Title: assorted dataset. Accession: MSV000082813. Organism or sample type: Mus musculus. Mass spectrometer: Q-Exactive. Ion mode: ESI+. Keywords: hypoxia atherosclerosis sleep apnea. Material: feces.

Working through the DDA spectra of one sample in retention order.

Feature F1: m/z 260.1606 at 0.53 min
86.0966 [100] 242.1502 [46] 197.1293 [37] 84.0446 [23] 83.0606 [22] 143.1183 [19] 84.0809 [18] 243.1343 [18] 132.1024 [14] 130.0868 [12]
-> Likely formula C11H21N3O4 ([M+H]+, ion C11H22N3O4+). Class: Carboxylic acids and derivatives.
Peaks: 243.1343 C11H19N2O4+ (NH3 lost); 242.1502 C11H20N3O3+ (H2O lost); 197.1293 C10H17N2O2+ (CH5NO2 lost); 143.1183 C7H15N2O+ (C4H7NO3 lost); 132.1024 C6H14NO2+ (C5H8N2O2 lost); 130.0868 C6H12NO2+ (C5H10N2O2 lost); 86.0966 C5H12N+ (C6H10N2O4 lost); 84.0809 C5H10N+ (C6H12N2O4 lost); 84.0446 C4H6NO+ (C7H16N2O3 lost); 83.0606 C4H7N2+ (C7H15NO4 lost)
Ranked candidates for C11H21N3O4 [M+H]+: Gln-Ile, CCC(C)C(NC(=O)C(N)CCC(N)=O)C(=O)O 0.10; Gln-Leu, CC(C)CC(NC(=O)C(N)CCC(N)=O)C(=O)O 0.06; something else 0.84

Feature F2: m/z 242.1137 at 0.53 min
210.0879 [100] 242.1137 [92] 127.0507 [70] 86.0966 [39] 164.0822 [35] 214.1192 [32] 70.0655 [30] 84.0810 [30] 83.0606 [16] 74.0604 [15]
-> Likely formula C10H15N3O4 ([M+H]+, ion C10H16N3O4+).
Peaks: 242.1137 precursor; 214.1192 C9H16N3O3+ (CO lost); 210.0879 C9H12N3O3+ (CH4O lost); 164.0822 C8H10N3O+ (C2H6O3 lost); 127.0507 C5H7N2O2+ (C5H9NO2 lost); 86.0966 C5H12N+ (C5H4N2O4 lost); 84.0810 C5H10N+ (C5H6N2O4 lost); 83.0606 C4H7N2+ (C6H9NO4 lost); 74.0604 C3H8NO+ (C7H8N2O3 lost); 70.0655 C4H8N+ (C6H8N2O4 lost)
Ranked candidates for C10H15N3O4 [M+H]+: COCCC(=O)NC(Cc1cnc[nH]1)C(=O)O 0.34; 2-imino-3-methylene-5-(carboxy-threoninyl)pyrrolidine, C=C1CC(C(=O)NC(C(=O)O)C(C)O)NC1=N 0.04; something else 0.62

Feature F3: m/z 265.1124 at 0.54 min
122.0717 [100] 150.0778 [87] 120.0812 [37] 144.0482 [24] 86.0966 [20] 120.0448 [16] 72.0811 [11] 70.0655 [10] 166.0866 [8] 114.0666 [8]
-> Composition C12H17N4OS+; not identified further. Class: Diazines.
Peaks: 144.0482 C6H10NOS+ (C6H7N3 lost); 122.0717 C6H8N3+ (C6H9NOS lost); 120.0812 C8H10N+ (C4H7N3OS lost); 120.0448 C7H6NO+ (C5H11N3S lost); 114.0666 C4H8N3O+ (C8H9NS lost); 86.0966 C5H12N+ (C7H5N3OS lost); 72.0811 C4H10N+ (C8H7N3OS lost); 70.0655 C4H8N+ (C8H9N3OS lost)

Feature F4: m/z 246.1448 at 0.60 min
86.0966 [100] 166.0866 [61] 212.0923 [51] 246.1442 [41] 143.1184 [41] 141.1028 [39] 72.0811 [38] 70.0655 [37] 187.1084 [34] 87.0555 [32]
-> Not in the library, but it fragments like aspartylleucine (CC(C)CC(NC(=O)C(N)CC(=O)O)C(=O)O) offset by -0.9840 = +HN -O. Formula C10H19N3O4, [M+H]+. The scaffold is a hypothesis.
Peaks: 246.1442 precursor; 187.1084 C8H15N2O3+ (C2H5NO lost); 166.0866 C9H12NO2+ (CH8N2O2 lost); 143.1184 C7H15N2O+ (C3H5NO3 lost); 141.1028 C7H13N2O+ (C3H7NO3 lost); 87.0555 C3H7N2O+ (C7H13NO3 lost); 86.0966 C5H12N+ (C5H8N2O4 lost); 72.0811 C4H10N+ (C6H10N2O4 lost); 70.0655 C4H8N+ (C6H12N2O4 lost)

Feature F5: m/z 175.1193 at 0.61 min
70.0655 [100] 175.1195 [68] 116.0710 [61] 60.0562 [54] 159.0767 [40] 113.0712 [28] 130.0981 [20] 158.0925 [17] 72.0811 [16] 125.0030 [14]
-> Formula C6H14N4O2, ion [M+H]+. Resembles Arginine (N(CCCC(N)C(=O)O)=C(N)N) but not peak for peak; possibly an isomer.
Peaks: 175.1195 precursor; 158.0925 C6H12N3O2+ (NH3 lost); 130.0981 C5H12N3O+ (CH3NO lost); 116.0710 C5H10NO2+ (CH5N3 lost); 113.0712 C5H9N2O+ (CH6N2O lost); 72.0811 C4H10N+ (C2H5N3O2 lost); 70.0655 C4H8N+ (C2H7N3O2 lost)

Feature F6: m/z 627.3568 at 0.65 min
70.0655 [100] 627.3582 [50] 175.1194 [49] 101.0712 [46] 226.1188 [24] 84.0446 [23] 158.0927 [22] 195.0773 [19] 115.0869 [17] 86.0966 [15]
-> Likely formula C26H46N10O8 ([M+H]+, ion C26H47N10O8+). Class: Polypeptides.
Peaks: 627.3582 precursor; 226.1188 C10H16N3O3+; 195.0773 C9H11N2O3+; 175.1194 C6H15N4O2+; 158.0927 C6H12N3O2+; 115.0869 C5H11N2O+; 101.0712 C4H9N2O+; 86.0966 C5H12N+; 84.0446 C4H6NO+; 70.0655 C4H8N+

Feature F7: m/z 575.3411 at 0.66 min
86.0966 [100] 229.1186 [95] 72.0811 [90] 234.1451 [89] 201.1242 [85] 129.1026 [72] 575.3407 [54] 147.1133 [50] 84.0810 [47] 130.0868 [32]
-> Likely formula C25H46N6O9 ([M+H]+, ion C25H47N6O9+). Class: Carboxylic acids and derivatives.
Peaks: 575.3407 precursor; 234.1451 C9H20N3O4+; 229.1186 C10H17N2O4+; 201.1242 C9H17N2O3+; 147.1133 C6H15N2O2+; 130.0868 C6H12NO2+; 129.1026 C6H13N2O+; 86.0966 C5H12N+; 84.0810 C5H10N+; 72.0811 C4H10N+
Ranked candidates for C25H46N6O9 [M+H]+: CCC(C)C(NC(=O)C(CCC(=O)O)NC(=O)C(N)C(C)C)C(=O)NC(CO)C(=O)NC(CCCCN)C(=O)O (in silico) 0.13; something else 0.87

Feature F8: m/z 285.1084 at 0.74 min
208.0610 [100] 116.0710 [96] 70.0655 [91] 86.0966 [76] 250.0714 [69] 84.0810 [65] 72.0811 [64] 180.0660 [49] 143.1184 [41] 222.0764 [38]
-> Composition C12H17N2O6+; not identified further.
Peaks: 250.0714 C12H12NO5+ (H2O + NH3 lost); 222.0764 C11H12NO4+ (CH5NO2 lost); 208.0610 C10H10NO4+ (C2H7NO2 lost); 180.0660 C9H10NO3+ (C3H7NO3 lost); 116.0710 C5H10NO2+ (C7H7NO4 lost); 86.0966 C5H12N+ (C7H5NO6 lost); 84.0810 C5H10N+; 72.0811 C4H10N+; 70.0655 C4H8N+

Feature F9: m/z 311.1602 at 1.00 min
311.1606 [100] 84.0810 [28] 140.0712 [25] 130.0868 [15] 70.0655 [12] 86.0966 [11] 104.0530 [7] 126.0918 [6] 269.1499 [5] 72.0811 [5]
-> Ion formula probably C15H23N2O5+.
Peaks: 311.1606 precursor; 269.1499 C13H21N2O4+ (C2H2O lost); 140.0712 C7H10NO2+ (C8H13NO3 lost); 130.0868 C6H12NO2+ (C9H11NO3 lost); 126.0918 C7H12NO+ (C8H11NO4 lost); 86.0966 C5H12N+; 84.0810 C5H10N+; 72.0811 C4H10N+; 70.0655 C4H8N+

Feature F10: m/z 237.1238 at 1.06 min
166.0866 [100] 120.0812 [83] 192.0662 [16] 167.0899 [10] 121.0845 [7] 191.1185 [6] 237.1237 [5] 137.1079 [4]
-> [M+H]+ of Ala-phe (C12H16N2O3); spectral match. CC(N)C(=O)NC(Cc1ccccc1)C(=O)O.
Peaks: 237.1237 precursor; 191.1185 C11H15N2O+ (CH2O2 lost); 166.0866 C9H12NO2+ from *NC(Cc1ccccc1)C(=O)O; 120.0812 C8H10N+ phenylalanine immonium

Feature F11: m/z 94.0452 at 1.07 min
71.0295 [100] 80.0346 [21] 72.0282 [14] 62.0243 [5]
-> No confident match or formula.

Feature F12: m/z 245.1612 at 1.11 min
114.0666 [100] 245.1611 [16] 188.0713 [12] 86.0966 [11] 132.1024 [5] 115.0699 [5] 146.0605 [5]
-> Likely formula C10H20N4O3 ([M+H]+, ion C10H21N4O3+). Class: Carboxylic acids and derivatives.
Peaks: 245.1611 precursor; 132.1024 C6H14NO2+ (C4H7N3O lost); 114.0666 C4H8N3O+ (C6H13NO2 lost); 86.0966 C5H12N+ (C5H9N3O3 lost)
Ranked candidates for C10H20N4O3 [M+H]+: CCC(C)C(NC(=O)CN(C)C(=N)N)C(=O)O 0.11; CC(C)CC(NC(=O)CN(C)C(=N)N)C(=O)O 0.10; something else 0.79

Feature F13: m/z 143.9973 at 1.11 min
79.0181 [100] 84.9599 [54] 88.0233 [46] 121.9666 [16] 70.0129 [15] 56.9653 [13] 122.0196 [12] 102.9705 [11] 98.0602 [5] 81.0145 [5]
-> Not annotated.

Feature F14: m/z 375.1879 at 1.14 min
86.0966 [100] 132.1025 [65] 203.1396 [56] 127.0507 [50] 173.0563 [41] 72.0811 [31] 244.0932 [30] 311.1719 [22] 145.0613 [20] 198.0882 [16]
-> Likely formula C15H26N4O7 ([M+H]+, ion C15H27N4O7+).
Peaks: 311.1719 C14H23N4O4+ (CH2O2 + H2O lost); 244.0932 C9H14N3O5+ (C6H13NO2 lost); 203.1396 C9H19N2O3+ (C6H8N2O4 lost); 198.0882 C8H12N3O3+ (C7H15NO4 lost); 173.0563 C6H9N2O4+; 145.0613 C5H9N2O3+; 132.1025 C6H14NO2+; 127.0507 C5H7N2O2+; 86.0966 C5H12N+; 72.0811 C4H10N+

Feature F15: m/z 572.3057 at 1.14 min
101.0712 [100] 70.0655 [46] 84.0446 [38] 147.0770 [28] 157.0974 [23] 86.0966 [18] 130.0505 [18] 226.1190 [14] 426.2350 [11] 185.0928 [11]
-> Likely formula C24H41N7O9 ([M+H]+, ion C24H42N7O9+). Class: Polypeptides.
Peaks: 426.2350 C19H32N5O6+ (C5H10N2O3 lost); 226.1190 C10H16N3O3+; 185.0928 C8H13N2O3+; 157.0974 C7H13N2O2+; 147.0770 C5H11N2O3+; 130.0505 C5H8NO3+; 101.0712 C4H9N2O+; 86.0966 C5H12N+; 84.0446 C4H6NO+; 70.0655 C4H8N+

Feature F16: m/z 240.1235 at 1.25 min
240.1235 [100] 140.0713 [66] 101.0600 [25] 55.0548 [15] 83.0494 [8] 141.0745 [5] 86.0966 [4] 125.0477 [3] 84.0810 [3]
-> Composition C12H18NO4+; not identified further.
Peaks: 240.1235 precursor; 140.0713 C7H10NO2+ (C5H8O2 lost); 101.0600 C5H9O2+ (C7H9NO2 lost); 86.0966 C5H12N+ (C7H6O4 lost); 84.0810 C5H10N+ (C7H8O4 lost); 83.0494 C5H7O+ (C7H11NO3 lost); 55.0548 C4H7+ (C8H11NO4 lost)
Ranked candidates for C12H17NO4 [M+H]+: CCc1c(O)c(=O)ccn1CCCCC(=O)O (in silico) 0.17; something else 0.83

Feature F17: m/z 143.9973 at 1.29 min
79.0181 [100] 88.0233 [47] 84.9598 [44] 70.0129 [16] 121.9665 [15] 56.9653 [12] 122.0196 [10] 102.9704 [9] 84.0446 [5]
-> Unassigned.

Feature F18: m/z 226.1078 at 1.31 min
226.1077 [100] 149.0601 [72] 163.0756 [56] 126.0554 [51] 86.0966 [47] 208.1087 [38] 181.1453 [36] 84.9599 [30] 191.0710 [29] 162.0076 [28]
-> Composition C11H16NO4+; not identified further.
Peaks: 226.1077 precursor; 191.0710 C11H11O3+ (H2O + NH3 lost); 163.0756 C10H11O2+ (CH5NO2 lost); 149.0601 C9H9O2+ (C2H7NO2 lost)

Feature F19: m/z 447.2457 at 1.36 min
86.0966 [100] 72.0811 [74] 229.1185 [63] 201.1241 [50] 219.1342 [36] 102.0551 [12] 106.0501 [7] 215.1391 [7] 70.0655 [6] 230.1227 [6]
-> Likely formula C19H34N4O8 ([M+H]+, ion C19H35N4O8+). Class: Polypeptides.
Peaks: 229.1185 C10H17N2O4+; 219.1342 C9H19N2O4+; 215.1391 C10H19N2O3+; 201.1241 C9H17N2O3+; 106.0501 C3H8NO3+; 102.0551 C4H8NO2+; 86.0966 C5H12N+; 72.0811 C4H10N+; 70.0655 C4H8N+
Ranked candidates for C19H34N4O8 [M+H]+: CCC(C)C(NC(=O)C(CCC(=O)O)NC(=O)C(N)C(C)C)C(=O)NC(CO)C(=O)O (in silico) 0.16; something else 0.84

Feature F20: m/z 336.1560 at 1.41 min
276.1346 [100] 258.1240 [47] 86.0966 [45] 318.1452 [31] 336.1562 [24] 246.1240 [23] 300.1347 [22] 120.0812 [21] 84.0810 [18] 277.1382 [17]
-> Formula C16H21N3O5 ([M+H]+), rings plus double bonds: 8. No structure assigned.
Peaks: 336.1562 precursor; 318.1452 C16H20N3O4+ (H2O lost); 300.1347 C16H18N3O3+ (2 H2O lost); 276.1346 C14H18N3O3+ (C2H4O2 lost); 258.1240 C14H16N3O2+ (C2H6O3 lost); 246.1240 C13H16N3O2+ (C3H6O3 lost); 120.0812 C8H10N+; 86.0966 C5H12N+; 84.0810 C5H10N+

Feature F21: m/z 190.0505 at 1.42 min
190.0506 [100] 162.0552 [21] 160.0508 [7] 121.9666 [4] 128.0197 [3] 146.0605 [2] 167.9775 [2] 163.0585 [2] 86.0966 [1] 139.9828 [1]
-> Likely formula C10H7NO3 ([M+H]+, ion C10H8NO3+).
Peaks: 190.0506 precursor; 162.0552 C9H8NO2+ (CO lost); 146.0605 C9H8NO+ (CO2 lost)
Ranked candidates for C10H7NO3 [M+H]+: 6-hydroxyquinoline-3-carboxylic acid, O=C(O)c1cnc2ccc(O)cc2c1 0.04; 7-hydroxyquinoline-3-carboxylic acid, O=C(O)c1cnc2cc(O)ccc2c1 0.04; Kynurenic acid, O=C(O)c1cc(=O)c2ccccc2[nH]1 0.03; something else 0.89

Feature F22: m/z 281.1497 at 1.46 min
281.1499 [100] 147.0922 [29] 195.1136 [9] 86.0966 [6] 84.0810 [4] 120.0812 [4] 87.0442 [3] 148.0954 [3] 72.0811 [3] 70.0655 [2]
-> Ion formula probably C14H21N2O4+.
Peaks: 281.1499 precursor; 195.1136 C10H15N2O2+ (C4H6O2 lost); 147.0922 C9H11N2+ (C5H10O4 lost); 120.0812 C8H10N+ (C6H11NO4 lost); 87.0442 C4H7O2+ (C10H14N2O2 lost); 86.0966 C5H12N+ (C9H9NO4 lost); 84.0810 C5H10N+ (C9H11NO4 lost); 72.0811 C4H10N+; 70.0655 C4H8N+

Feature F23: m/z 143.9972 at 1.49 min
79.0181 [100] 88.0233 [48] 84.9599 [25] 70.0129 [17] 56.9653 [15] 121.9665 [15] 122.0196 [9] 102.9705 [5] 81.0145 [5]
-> Unassigned.

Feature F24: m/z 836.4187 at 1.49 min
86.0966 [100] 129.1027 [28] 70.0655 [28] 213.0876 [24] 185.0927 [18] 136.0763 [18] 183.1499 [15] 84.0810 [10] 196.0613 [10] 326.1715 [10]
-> Composition C37H58N9O13+; not identified further. Class: Polypeptides.
Peaks: 326.1715 C15H24N3O5+; 213.0876 C9H13N2O4+; 185.0927 C8H13N2O3+; 183.1499 C10H19N2O+; 136.0763 C8H10NO+; 129.1027 C6H13N2O+; 86.0966 C5H12N+; 84.0810 C5H10N+; 70.0655 C4H8N+

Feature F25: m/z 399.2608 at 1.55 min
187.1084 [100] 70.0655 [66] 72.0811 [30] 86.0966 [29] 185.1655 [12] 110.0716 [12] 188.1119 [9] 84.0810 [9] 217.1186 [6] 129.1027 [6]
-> Likely formula C19H34N4O5 ([M+H]+, ion C19H35N4O5+). Class: Polypeptides.
Peaks: 217.1186 C9H17N2O4+ (C10H18N2O lost); 187.1084 C8H15N2O3+; 185.1655 C10H21N2O+; 129.1027 C6H13N2O+; 110.0716 C5H8N3+; 86.0966 C5H12N+; 84.0810 C5H10N+; 72.0811 C4H10N+; 70.0655 C4H8N+
Ranked candidates for C19H34N4O5 [M+H]+: CC(C)CC(N)C(=O)NC(C(=O)N1CCCC1C(=O)NC(C)C(=O)O)C(C)C (in silico) 0.06; CCC(C)C(N)C(=O)NC(C(=O)N1CCCC1C(=O)NC(C)C(=O)O)C(C)C (in silico) 0.04; CCC(C)C(NC(=O)C(N)C(C)C)C(=O)N1CCCC1C(=O)NC(C)C(=O)O (in silico) 0.04; something else 0.86

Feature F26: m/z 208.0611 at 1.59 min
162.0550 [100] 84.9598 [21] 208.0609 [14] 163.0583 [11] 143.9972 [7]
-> Likely formula C10H9NO4 ([M+H]+, ion C10H10NO4+).
Peaks: 208.0609 precursor; 162.0550 C9H8NO2+ (CH2O2 lost)

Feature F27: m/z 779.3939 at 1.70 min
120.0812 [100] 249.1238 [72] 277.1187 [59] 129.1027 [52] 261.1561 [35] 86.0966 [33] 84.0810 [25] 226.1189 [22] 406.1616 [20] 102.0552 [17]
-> Composition C35H55N8O12+; not identified further. Class: Carboxylic acids and derivatives.
Peaks: 277.1187 C14H17N2O4+; 261.1561 C10H21N4O4+; 249.1238 C13H17N2O3+; 226.1189 C10H16N3O3+; 129.1027 C6H13N2O+; 120.0812 C8H10N+; 102.0552 C4H8NO2+; 86.0966 C5H12N+; 84.0810 C5H10N+

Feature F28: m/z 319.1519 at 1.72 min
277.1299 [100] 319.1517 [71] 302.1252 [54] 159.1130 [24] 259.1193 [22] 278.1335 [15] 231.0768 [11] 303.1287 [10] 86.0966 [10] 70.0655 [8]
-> Ion formula probably C14H19N6O3+.
Peaks: 319.1517 precursor; 302.1252 C14H16N5O3+ (NH3 lost); 277.1299 C13H17N4O3+ (CH2N2 lost); 259.1193 C13H15N4O2+ (CH4N2O lost); 231.0768 C12H11N2O3+ (C2H8N4 lost); 159.1130 C7H15N2O2+ (C7H4N4O lost); 86.0966 C5H12N+; 70.0655 C4H8N+

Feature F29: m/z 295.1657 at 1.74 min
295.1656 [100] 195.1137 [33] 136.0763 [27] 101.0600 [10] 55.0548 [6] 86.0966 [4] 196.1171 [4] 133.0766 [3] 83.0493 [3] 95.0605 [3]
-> Composition C15H23N2O4+; not identified further.
Peaks: 295.1656 precursor; 195.1137 C10H15N2O2+ (C5H8O2 lost); 136.0763 C8H10NO+ (C7H13NO3 lost); 133.0766 C8H9N2+ (C7H14O4 lost); 101.0600 C5H9O2+ (C10H14N2O2 lost); 95.0605 C5H7N2+; 86.0966 C5H12N+; 83.0493 C5H7O+; 55.0548 C4H7+

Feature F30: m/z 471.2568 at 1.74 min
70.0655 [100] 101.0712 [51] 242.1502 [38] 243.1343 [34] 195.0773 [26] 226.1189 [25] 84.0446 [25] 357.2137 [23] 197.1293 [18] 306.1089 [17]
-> Likely formula C20H34N6O7 ([M+H]+, ion C20H35N6O7+).
Peaks: 357.2137 C16H29N4O5+ (C4H6N2O2 lost); 243.1343 C11H19N2O4+; 242.1502 C11H20N3O3+; 226.1189 C10H16N3O3+; 197.1293 C10H17N2O2+; 195.0773 C9H11N2O3+; 101.0712 C4H9N2O+; 84.0446 C4H6NO+; 70.0655 C4H8N+
Ranked candidates for C20H34N6O7 [M+H]+: CC(C)CC(NC(=O)C(CCC(N)=O)NC(=O)C1CCCN1C(=O)C(N)CC(N)=O)C(=O)O (in silico) 0.09; CCC(C)C(NC(=O)C(CCC(N)=O)NC(=O)C1CCCN1C(=O)C(N)CC(N)=O)C(=O)O (in silico) 0.04; something else 0.87
